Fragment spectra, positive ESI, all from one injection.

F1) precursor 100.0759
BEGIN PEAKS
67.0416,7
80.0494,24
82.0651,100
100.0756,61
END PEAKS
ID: Composition C5H10NO+; not identified further. (p = 1.00). tR 130 s.
Peak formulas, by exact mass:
100.0756 C5H10NO+ (precursor)
82.0651 C5H8N+ loss of H2O
Candidates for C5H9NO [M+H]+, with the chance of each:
14% 2,3,4,5-tetrahydropyridin-3-ol, OC1CCC=NC1
5% 2-(prop-2-ynylamino)ethanol, C#CCNCCO
3% 3,4-dihydro-2H-pyrrol-2-ylmethanol, OCC1CCC=N1
78% not listed

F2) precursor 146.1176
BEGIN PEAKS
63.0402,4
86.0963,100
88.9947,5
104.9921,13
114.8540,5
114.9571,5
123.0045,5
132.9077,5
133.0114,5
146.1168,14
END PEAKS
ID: Composition C7H16NO2+; not identified further. Class: Carboxylic acids and derivatives. (p = 0.98). tR 114 s.
Peak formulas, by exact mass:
146.1168 C7H16NO2+ (precursor)
86.0963 C5H12N+ loss of C2H4O2

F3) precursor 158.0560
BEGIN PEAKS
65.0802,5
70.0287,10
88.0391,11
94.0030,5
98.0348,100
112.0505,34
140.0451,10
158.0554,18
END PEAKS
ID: Composition C5H8N3O3+; not identified further. (p = 1.00). tR 122 s.
Peak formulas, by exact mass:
158.0554 C5H8N3O3+ (precursor)
140.0451 C5H6N3O2+ loss of H2O
112.0505 C4H6N3O+ loss of CH2O2
98.0348 C3H4N3O+ loss of C2H4O2
94.0030 C3N3O+ loss of C2H8O2
88.0391 C3H6NO2+ loss of C2H2N2O
70.0287 C3H4NO+ loss of C2H4N2O2

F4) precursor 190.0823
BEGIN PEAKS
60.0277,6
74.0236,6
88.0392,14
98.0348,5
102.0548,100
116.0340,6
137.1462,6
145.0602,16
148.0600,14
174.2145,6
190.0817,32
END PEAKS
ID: C6H12N3O4+; most likely C6H11N3O4 as [M+H]+. No structure assigned. (p = 0.91). tR 163 s.
Peak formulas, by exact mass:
190.0817 C6H12N3O4+ (precursor)
148.0600 C5H10NO4+ loss of CH2N2
145.0602 C5H9N2O3+ loss of CH3NO
116.0340 C4H6NO3+ loss of C2H6N2O
102.0548 C4H8NO2+ loss of C2H4N2O2
98.0348 C3H4N3O+ loss of C3H8O3
88.0392 C3H6NO2+ loss of C3H6N2O2
74.0236 C2H4NO2+ loss of C4H8N2O2
Candidates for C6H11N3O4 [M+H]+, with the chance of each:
12% 2-Guanidinopentanedioic acid, NC(N)=NC(CCC(=O)O)C(=O)O
6% COC(=O)CC(NC(=N)N)C(=O)O (in silico)
82% not listed

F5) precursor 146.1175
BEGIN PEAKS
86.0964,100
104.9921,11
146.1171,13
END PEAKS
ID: Composition C7H16NO2+; not identified further. Class: Carboxylic acids and derivatives. (p = 0.98). tR 134 s.
Peak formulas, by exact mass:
146.1171 C7H16NO2+ (precursor)
86.0964 C5H12N+ loss of C2H4O2

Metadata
Mass spectrometer: Thermo Fusion
Run type: standard
Method: positive ion mode
Material: metabolite standards
Project: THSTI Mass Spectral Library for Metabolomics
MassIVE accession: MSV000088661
